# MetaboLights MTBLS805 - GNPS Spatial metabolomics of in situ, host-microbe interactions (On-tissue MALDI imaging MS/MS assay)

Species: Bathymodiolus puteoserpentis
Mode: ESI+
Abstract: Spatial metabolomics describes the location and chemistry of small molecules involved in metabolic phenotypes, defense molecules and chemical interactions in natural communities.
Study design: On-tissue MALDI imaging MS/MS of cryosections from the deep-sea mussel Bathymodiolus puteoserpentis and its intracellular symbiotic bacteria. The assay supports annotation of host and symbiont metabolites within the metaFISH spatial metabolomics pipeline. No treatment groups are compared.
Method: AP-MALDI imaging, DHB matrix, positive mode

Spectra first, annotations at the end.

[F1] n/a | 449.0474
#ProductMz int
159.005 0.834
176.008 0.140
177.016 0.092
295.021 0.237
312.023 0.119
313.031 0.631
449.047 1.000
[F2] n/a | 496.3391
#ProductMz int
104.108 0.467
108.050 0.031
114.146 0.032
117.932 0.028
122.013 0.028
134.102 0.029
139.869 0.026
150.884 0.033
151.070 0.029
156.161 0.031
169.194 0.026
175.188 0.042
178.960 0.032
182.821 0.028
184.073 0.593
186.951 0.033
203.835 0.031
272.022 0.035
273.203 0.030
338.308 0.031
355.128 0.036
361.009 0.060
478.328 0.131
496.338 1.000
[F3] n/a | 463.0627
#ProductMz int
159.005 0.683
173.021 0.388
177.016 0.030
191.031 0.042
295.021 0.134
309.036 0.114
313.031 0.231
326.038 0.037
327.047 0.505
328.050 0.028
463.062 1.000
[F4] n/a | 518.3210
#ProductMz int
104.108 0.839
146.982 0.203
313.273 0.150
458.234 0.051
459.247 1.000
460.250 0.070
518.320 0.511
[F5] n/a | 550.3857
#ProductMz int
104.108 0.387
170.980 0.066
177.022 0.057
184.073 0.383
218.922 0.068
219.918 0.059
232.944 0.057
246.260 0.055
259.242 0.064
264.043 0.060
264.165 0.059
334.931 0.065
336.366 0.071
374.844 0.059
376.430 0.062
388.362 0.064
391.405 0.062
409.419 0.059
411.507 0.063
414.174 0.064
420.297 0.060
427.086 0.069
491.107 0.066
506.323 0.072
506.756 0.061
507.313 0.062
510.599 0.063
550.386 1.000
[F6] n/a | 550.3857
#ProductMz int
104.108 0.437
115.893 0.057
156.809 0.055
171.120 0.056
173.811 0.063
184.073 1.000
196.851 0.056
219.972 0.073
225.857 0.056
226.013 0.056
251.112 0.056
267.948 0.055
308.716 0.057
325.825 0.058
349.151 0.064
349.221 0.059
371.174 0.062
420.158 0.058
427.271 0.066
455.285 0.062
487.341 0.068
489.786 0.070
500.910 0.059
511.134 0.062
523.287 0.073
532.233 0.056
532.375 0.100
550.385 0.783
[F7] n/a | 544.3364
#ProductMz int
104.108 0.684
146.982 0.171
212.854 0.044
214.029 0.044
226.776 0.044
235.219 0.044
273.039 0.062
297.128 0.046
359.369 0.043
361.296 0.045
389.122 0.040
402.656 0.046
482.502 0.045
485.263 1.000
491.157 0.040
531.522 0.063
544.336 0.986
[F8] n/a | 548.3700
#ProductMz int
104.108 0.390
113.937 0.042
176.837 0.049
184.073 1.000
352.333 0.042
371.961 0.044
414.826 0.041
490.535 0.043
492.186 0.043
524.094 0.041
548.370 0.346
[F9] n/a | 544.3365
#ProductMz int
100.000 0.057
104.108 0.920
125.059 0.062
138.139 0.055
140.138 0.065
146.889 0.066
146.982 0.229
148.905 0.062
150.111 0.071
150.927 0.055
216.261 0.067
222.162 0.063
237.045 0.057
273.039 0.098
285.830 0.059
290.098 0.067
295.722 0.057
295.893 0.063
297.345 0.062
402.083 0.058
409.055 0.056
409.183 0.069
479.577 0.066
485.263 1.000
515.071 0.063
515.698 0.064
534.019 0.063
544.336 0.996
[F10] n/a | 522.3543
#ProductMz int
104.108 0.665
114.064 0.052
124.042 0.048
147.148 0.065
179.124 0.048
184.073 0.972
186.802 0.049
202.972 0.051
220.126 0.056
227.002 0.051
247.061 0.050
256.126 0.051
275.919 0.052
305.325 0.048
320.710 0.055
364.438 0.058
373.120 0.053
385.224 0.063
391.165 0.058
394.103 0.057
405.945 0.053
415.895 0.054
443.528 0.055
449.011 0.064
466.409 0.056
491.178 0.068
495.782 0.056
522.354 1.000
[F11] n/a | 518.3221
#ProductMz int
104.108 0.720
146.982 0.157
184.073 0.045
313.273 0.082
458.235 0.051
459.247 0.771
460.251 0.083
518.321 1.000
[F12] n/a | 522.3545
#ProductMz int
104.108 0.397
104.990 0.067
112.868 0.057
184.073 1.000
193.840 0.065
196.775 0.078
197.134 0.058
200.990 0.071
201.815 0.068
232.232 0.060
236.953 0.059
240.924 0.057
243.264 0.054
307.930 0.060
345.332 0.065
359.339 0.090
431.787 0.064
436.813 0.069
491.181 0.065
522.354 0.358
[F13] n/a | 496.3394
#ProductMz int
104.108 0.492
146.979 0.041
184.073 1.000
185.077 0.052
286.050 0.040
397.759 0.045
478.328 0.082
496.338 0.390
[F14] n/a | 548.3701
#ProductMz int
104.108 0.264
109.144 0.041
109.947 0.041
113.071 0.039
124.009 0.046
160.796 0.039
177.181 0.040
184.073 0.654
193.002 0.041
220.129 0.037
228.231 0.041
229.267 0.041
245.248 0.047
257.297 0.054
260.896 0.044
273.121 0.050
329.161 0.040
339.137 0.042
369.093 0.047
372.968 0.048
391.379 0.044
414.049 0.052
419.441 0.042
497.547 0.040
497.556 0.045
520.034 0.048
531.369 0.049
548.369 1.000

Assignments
F1 (449.0474): Likely formula C21H14O10 ([M+Na]+, ion C21H14NaO10+).
Fragment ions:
- 449.047 C21H14NaO10+ precursor
- 313.031 C14H10NaO7+ (loss of C7H4O3)
- 312.023 C14H9NaO7+•
- 295.021 C14H8NaO6+ (loss of C7H6O4)
- 177.016 C7H6NaO4+
- 176.008 C7H5NaO4+•
- 159.005 C7H4NaO3+
F2 (496.3391): Level 3: LPC 16:0 | C24H50NO7P | [M+H]+.
Fragment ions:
- 496.338 C24H51NO7P+ precursor
- 184.073 C5H15NO4P+
- 169.194 C12H25+
- 104.108 C5H14NO+
F3 (463.0627): Likely formula C22H16O10 ([M+Na]+, ion C22H16NaO10+). Class: Depsides and depsidones.
Fragment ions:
- 463.062 C22H16NaO10+ precursor
- 327.047 C15H12NaO7+ (loss of C7H4O3)
- 313.031 C14H10NaO7+ (loss of C8H6O3)
- 309.036 C15H10NaO6+ (loss of C7H6O4)
- 295.021 C14H8NaO6+ (loss of C8H8O4)
- 191.031 C8H8NaO4+
- 177.016 C7H6NaO4+
- 173.021 C8H6NaO3+
- 159.005 C7H4NaO3+
F4 (518.3210): C24H50NO7P, seen as [M+Na]+: LPC 16:0. The spectrum gives chain length, not branching or attachment site.
Fragment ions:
- 518.320 C24H50NNaO7P+ precursor
- 459.247 C21H41NaO7P+ (loss of C3H9N)
- 313.273 C19H37O3+
- 146.982 C2H5NaO4P+
- 104.108 C5H14NO+
F5 (550.3857): Fragments are those of a lysophosphatidylcholine. Mass fits LPC 20:1, C28H56NO7P, as [M+H]+.
Fragment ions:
- 550.386 C28H57NO7P+ precursor
- 506.323 C25H49NO7P+ (loss of C3H8)
- 259.242 C19H31+
- 184.073 C5H15NO4P+
- 104.108 C5H14NO+
F6 (550.3857): Fragments are those of a lysophosphatidylcholine. Mass fits LPC 20:1, C28H56NO7P, as [M+H]+.
Fragment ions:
- 550.385 C28H57NO7P+ precursor
- 184.073 C5H15NO4P+
- 104.108 C5H14NO+
F7 (544.3364): Likely formula C26H52NO7P ([M+Na]+, ion C26H52NNaO7P+). Class: Glycerophospholipids.
Fragment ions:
- 544.336 C26H52NNaO7P+ precursor
- 485.263 C23H43NaO7P+ (loss of C3H9N)
- 146.982 C2H5NaO4P+
- 104.108 C5H14NO+
F8 (548.3700): Level 3: LPC 20:2 | C28H54NO7P | [M+H]+.
Fragment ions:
- 548.370 C28H55NO7P+ precursor
- 184.073 C5H15NO4P+
- 104.108 C5H14NO+
F9 (544.3365): Likely formula C26H52NO7P ([M+Na]+, ion C26H52NNaO7P+).
Fragment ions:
- 544.336 C26H52NNaO7P+ precursor
- 485.263 C23H43NaO7P+ (loss of C3H9N)
- 146.982 C2H5NaO4P+
- 125.059 C7H9O2+
- 104.108 C5H14NO+
- 100.000 CH3NNaO3+
F10 (522.3543): Lipid: LPC 18:1 (C26H52NO7P, [M+H]+). The chain is known only by its carbons and double bonds.
Fragment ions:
- 522.354 C26H53NO7P+ precursor
- 184.073 C5H15NO4P+
- 104.108 C5H14NO+
F11 (518.3221): LPC 16:0, C24H50NO7P, [M+Na]+ (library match).
Fragment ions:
- 518.321 C24H50NNaO7P+ precursor
- 459.247 C21H41NaO7P+ (loss of C3H9N)
- 313.273 C19H37O3+
- 146.982 C2H5NaO4P+
- 104.108 C5H14NO+
F12 (522.3545): [M+H]+ of LPC 18:1, C26H52NO7P (rule-based lipid annotation).
Fragment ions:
- 522.354 C26H53NO7P+ precursor
- 184.073 C5H15NO4P+
- 104.108 C5H14NO+
F13 (496.3394): Ion formula C24H51NO7P+; adduct and structure open.
Fragment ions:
- 496.338 C24H51NO7P+ precursor
- 184.073 C5H15NO4P+
- 104.108 C5H14NO+
F14 (548.3701): Lipid: LPC 20:2 (C28H54NO7P, [M+H]+).
Fragment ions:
- 548.369 C28H55NO7P+ precursor
- 245.248 C15H33O2+
- 184.073 C5H15NO4P+
- 104.108 C5H14NO+
